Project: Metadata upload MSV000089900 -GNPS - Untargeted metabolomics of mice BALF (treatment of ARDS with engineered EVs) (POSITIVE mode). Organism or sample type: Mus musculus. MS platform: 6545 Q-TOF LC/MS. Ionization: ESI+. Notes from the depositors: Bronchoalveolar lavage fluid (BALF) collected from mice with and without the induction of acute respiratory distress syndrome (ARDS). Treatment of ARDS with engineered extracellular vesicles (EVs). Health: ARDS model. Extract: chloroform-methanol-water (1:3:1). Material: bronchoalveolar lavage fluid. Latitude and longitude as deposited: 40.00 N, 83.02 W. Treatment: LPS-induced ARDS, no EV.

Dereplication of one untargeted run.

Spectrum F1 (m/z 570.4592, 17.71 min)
(86.097 1100);
(89.060 8671) = C4H9O2+;
(133.086 9999) = C6H13O3+;
(177.112 5209) = C8H17O4+;
(295.048 746);
(295.196 497);
(327.196 458);
(371.230 4597) = C16H35O9+;
(377.251 530);
(419.259 484);
(428.758 567);
(478.327 698);
(531.323 572);
(570.451 324)
Best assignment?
Ion C29H64NO9+, likely [M+NH4]+ of C29H60O9; structure open. Likely class: Organooxygen compounds. (p = 0.93).
Chance of each structure for C29H60O9 [M+NH4]+: CCCCCCCCCCCC(C)OCCOCCOCCOCCOCCOCCOCCOCCO: 0.26; CCCCCCCCCCCCCOCCOCCOCCOCCOCCOCCOCCOCCO: 0.14; CCCCCCCCCCC(CC)OCCOCCOCCOCCOCCOCCOCCOCCO (in silico): 0.04; CCCCCCC(CCCCCC)OCCOCCOCCOCCOCCOCCOCCOCCO (in silico): 0.03; none of these: 0.53

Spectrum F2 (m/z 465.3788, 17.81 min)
(57.071 1172) = C4H9+;
(89.061 9999);
(109.100 622) = C8H13+;
(133.087 6401);
(177.112 922);
(188.913 907);
(239.148 674) = C10H23O6+;
(239.233 800);
(259.057 649);
(283.177 1617) = C12H27O7+;
(363.310 588) = C20H43O5+;
(368.883 570);
(397.045 497);
(425.143 1182)
What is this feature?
Ion C25H53O7+, likely [M+H]+ of C25H52O7; structure open. Likely class: Organooxygen compounds. (p = 0.94).
Chance of each structure for C25H52O7 [M+H]+: CCCCCCCCCCCCCOCCOCCOCCOCCOCCOCCO: 0.18; CCCCCCCCCCCC(C)OCCOCCOCCOCCOCCOCCO (in silico): 0.09; none of these: 0.73

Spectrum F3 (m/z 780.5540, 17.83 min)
(86.096 947) = C5H12N+;
(95.086 555) = C7H11+;
(146.982 6313) = C2H5NaO4P+;
(184.074 8256);
(283.093 637);
(465.238 577) = C23H39NaO6P+;
(478.334 965);
(503.326 569) = C28H49NaO4P+;
(505.286 657) = C23H47NaO8P+;
(575.500 1366);
(597.486 4914);
(721.479 5165) = C39H71NaO8P+ (loss of C3H9N);
(722.475 1324) = C38H70NNaO8P+ (loss of C4H10);
(780.551 9999) = C42H80NNaO8P+ precursor
What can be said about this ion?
The ion is C42H80NNaO8P+. Likely class: Glycerophospholipids. (p = 0.99)

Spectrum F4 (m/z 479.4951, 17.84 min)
(57.070 218) = C4H9+;
(71.088 412);
(83.085 62);
(89.059 388);
(111.113 258);
(186.221 1579) = C12H28N+;
(214.249 192);
(268.302 3347) = C18H38N+;
(268.844 51);
(397.876 332);
(479.496 9999) = C31H63N2O+ precursor
Identity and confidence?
Ion C31H63N2O+, likely [M+H]+ of C31H62N2O; structure open. (p = 0.94).
Chance of each structure for C31H62N2O [M+H]+: CCCCCCCCC=CCCCCCCCCNC(=O)NCCCCCCCCCCCC (in silico): 0.22; none of these: 0.78

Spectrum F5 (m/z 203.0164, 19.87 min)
(84.940 334);
(136.946 352);
(136.979 374);
(142.950 207);
(152.979 921);
(156.980 696);
(166.952 354);
(166.994 482);
(170.924 508);
(170.990 9999) = C4H4NaO6+ (loss of CH4O);
(184.938 394);
(184.969 848);
(185.007 7817) = C5H6NaO6+ (loss of H2O);
(203.018 7226) = C5H8NaO7+ precursor
Best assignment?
Ion C5H8NaO7+, likely [M+Na]+ of C5H8O7; structure open. (p = 0.95).
Chance of each structure for C5H8O7 [M+Na]+: COC(O)(C(=O)O)C(O)C(=O)O (in silico): 0.13; COC(=O)C(O)C(O)(O)C(=O)O (in silico): 0.06; none of these: 0.81
